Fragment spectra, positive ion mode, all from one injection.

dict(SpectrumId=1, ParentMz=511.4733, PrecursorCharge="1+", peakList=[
    (71.086,100,"C5H11+"),
    (57.071,82,"C4H9+"),
    (85.102,63,"C6H13+"),
    (129.055,45,"C6H9O3+"),
    (147.066,37,"C6H11O4+"),
    (101.060,37,"C5H9O2+"),
    (111.045,36,"C6H7O2+"),
    (311.259,29,"C19H35O3+"),
    (469.330,23),
    (470.334,21)
])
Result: The ion is C32H63O4+. Class: Fatty Acyls. Retention time: 8.3 min.

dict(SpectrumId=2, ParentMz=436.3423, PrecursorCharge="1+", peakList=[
    (149.024,100,"C8H5O3+"),
    (71.086,21,"C5H11+"),
    (167.034,17,"C8H7O4+"),
    (57.071,10,"C4H9+"),
    (91.933,7),
    (279.160,6,"C16H23O4+ (loss of C10H23N)"),
    (89.061,6)
])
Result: Ion C26H46NO4+, likely [M+NH4]+ of C26H42O4; structure open. Class: Benzene and substituted derivatives. Retention time: 8.3 min.
Possible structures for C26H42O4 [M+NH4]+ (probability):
- 11% Dinonyl phthalate, CCCCCCCCCOC(=O)c1ccccc1C(=O)OCCCCCCCCC
- 5% Octyl decyl phthalate, CCCCCCCCCCOC(=O)c1ccccc1C(=O)OCCCCCCCC
- 4% 1-O-heptyl 2-O-undecyl benzene-1,2-dicarboxylate, CCCCCCCCCCCOC(=O)c1ccccc1C(=O)OCCCCCCC
- 3% bis(2-ethylheptyl) benzene-1,2-dicarboxylate, CCCCCC(CC)COC(=O)c1ccccc1C(=O)OCC(CC)CCCCC
- 77% other

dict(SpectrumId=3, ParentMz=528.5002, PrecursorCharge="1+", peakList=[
    (71.086,100,"C5H11+"),
    (57.071,75,"C4H9+"),
    (85.102,57,"C6H13+"),
    (129.055,45,"C6H9O3+"),
    (101.060,42,"C5H9O2+"),
    (111.045,40,"C6H7O2+"),
    (311.259,39),
    (147.066,32,"C6H11O4+"),
    (511.477,22,"C32H63O4+ (loss of NH3)"),
    (59.061,19)
])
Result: The ion is C32H66NO4+. Class: Fatty Acyls. Retention time: 8.3 min.

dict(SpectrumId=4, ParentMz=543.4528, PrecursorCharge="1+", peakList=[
    (543.455,100,"C34H59N2O3+ (precursor)"),
    (525.442,39,"C34H57N2O2+ (loss of H2O)"),
    (59.061,32,"C2H7N2+"),
    (82.066,26,"C5H8N+"),
    (91.933,21),
    (85.102,20,"C6H13+"),
    (71.086,19,"C5H11+"),
    (88.113,12,"C5H14N+"),
    (355.284,11),
    (219.149,11,"C13H19N2O+")
])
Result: Formula only (level 4): C34H58N2O3, [M+H]+. Retention time: 8.3 min.

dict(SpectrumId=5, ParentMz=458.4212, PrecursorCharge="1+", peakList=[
    (458.421,100,"C27H56NO4+ (precursor)"),
    (174.149,89,"C9H20NO2+"),
    (156.139,31,"C9H18NO+"),
    (59.061,31),
    (98.097,28,"C6H12N+"),
    (325.311,28,"C21H41O2+ (loss of C6H15NO2)"),
    (71.086,24,"C5H11+"),
    (173.033,21),
    (132.991,19),
    (175.029,19)
])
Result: The ion is C27H56NO4+. Class: Fatty Acyls. Retention time: 8.4 min.
Possible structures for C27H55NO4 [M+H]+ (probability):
- 12% CCCCCCCCCCCCCCCCCC(=O)OC(C)CN(CC(C)O)CC(C)O (in silico)
- 88% other

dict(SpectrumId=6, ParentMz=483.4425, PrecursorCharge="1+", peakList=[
    (71.086,100,"C5H11+"),
    (57.071,93,"C4H9+"),
    (85.102,76,"C6H13+"),
    (111.045,48,"C6H7O2+"),
    (147.066,47,"C6H11O4+"),
    (129.055,46,"C6H9O3+"),
    (59.061,45),
    (101.060,41,"C5H9O2+"),
    (91.929,33),
    (297.243,27,"C18H33O3+ (loss of C12H26O)")
])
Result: Ion C30H59O4+, likely [M+H]+ of C30H58O4; structure open. Class: Fatty Acyls. Retention time: 8.4 min.
Possible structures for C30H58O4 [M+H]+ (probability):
- 24% bis(10-methylundecyl) hexanedioate, CC(C)CCCCCCCCCOC(=O)CCCCC(=O)OCCCCCCCCCC(C)C
- 9% didodecyl hexanedioate, CCCCCCCCCCCCOC(=O)CCCCC(=O)OCCCCCCCCCCCC
- 5% bis(2-ethyldecyl) hexanedioate, CCCCCCCCC(CC)COC(=O)CCCCC(=O)OCC(CC)CCCCCCCC
- 4% bis(2-butyloctyl) hexanedioate, CCCCCCC(CCCC)COC(=O)CCCCC(=O)OCC(CCCC)CCCCCC
- 58% other

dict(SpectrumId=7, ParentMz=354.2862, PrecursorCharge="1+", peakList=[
    (103.076,100,"C5H11O2+"),
    (59.050,21,"C3H7O+"),
    (87.045,11,"C4H7O2+"),
    (175.133,7,"C9H19O3+ (loss of C8H21NO3)")
])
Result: Ion C17H40NO6+, likely [M+NH4]+ of C17H36O6; structure open. Class: Organooxygen compounds. Retention time: 8.4 min.
Possible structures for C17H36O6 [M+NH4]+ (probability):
- 42% CCCCOCCOCCOCOCCOCCOCCCC
- 58% other

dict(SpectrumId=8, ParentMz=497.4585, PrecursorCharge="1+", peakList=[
    (71.086,100,"C5H11+"),
    (57.071,83,"C4H9+"),
    (85.102,64,"C6H13+"),
    (129.055,46,"C6H9O3+"),
    (101.060,43,"C5H9O2+"),
    (111.045,36,"C6H7O2+"),
    (147.065,35,"C6H11O4+"),
    (184.074,30),
    (104.108,19),
    (297.243,17,"C18H33O3+")
])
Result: The ion is C31H61O4+. Class: Fatty Acyls. Retention time: 8.4 min.

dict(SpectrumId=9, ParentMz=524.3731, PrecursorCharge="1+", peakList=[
    (184.074,100),
    (104.108,78,"C5H14NO+"),
    (524.370,54,"C26H55NO7P+ (precursor)"),
    (86.097,23,"C5H12N+"),
    (59.061,22),
    (125.001,12,"C2H6O4P+"),
    (71.086,10,"C5H11+"),
    (89.060,10),
    (57.071,8,"C4H9+"),
    (91.934,7)
])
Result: LPC 18:0, C26H54NO7P, [M+H]+; lysophosphatidylcholine by its class-specific fragments. Retention time: 8.4 min.

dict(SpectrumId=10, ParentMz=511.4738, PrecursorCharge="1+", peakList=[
    (71.086,100,"C5H11+"),
    (57.071,81,"C4H9+"),
    (85.102,63,"C6H13+"),
    (101.060,41,"C5H9O2+"),
    (129.055,41,"C6H9O3+"),
    (111.045,34,"C6H7O2+"),
    (147.066,32,"C6H11O4+"),
    (311.258,28,"C19H35O3+"),
    (369.268,17),
    (59.061,10)
])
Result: The ion is C32H63O4+. Class: Fatty Acyls. Retention time: 8.4 min.

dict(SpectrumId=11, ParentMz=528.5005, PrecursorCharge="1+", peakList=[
    (71.086,100,"C5H11+"),
    (57.071,79,"C4H9+"),
    (85.102,69,"C6H13+"),
    (129.055,48,"C6H9O3+"),
    (311.259,46),
    (101.060,42,"C5H9O2+"),
    (111.045,39,"C6H7O2+"),
    (59.061,34),
    (147.066,33,"C6H11O4+"),
    (511.479,21,"C32H63O4+ (loss of NH3)")
])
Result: Ion C32H66NO4+, likely [M+NH4]+ of C32H62O4; structure open. Class: Fatty Acyls. Retention time: 8.5 min.
Possible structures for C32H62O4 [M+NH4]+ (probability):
- 23% bis(11-methyldodecyl) hexanedioate, CC(C)CCCCCCCCCCOC(=O)CCCCC(=O)OCCCCCCCCCCC(C)C
- 6% ditridecyl hexanedioate, CCCCCCCCCCCCCOC(=O)CCCCC(=O)OCCCCCCCCCCCCC
- 5% bis(3-butylnonyl) hexanedioate, CCCCCCC(CCCC)CCOC(=O)CCCCC(=O)OCCC(CCCC)CCCCCC
- 66% other

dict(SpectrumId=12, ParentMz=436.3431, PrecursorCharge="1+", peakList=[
    (149.024,100,"C8H5O3+"),
    (71.086,22,"C5H11+"),
    (167.034,18,"C8H7O4+"),
    (91.932,13),
    (59.061,10),
    (57.071,7,"C4H9+"),
    (150.027,5)
])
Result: The ion is C26H46NO4+. Class: Benzene and substituted derivatives. Retention time: 8.5 min.

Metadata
Species: Homo sapiens
Mass spectrometer: Q-Exactive
Study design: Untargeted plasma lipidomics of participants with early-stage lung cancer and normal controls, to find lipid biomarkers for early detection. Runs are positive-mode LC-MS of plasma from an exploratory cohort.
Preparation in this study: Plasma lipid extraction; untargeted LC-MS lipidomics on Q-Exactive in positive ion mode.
Clinical group: normal control
Material: plasma
Method: positive mode LC-MS, Q-Exactive
Project: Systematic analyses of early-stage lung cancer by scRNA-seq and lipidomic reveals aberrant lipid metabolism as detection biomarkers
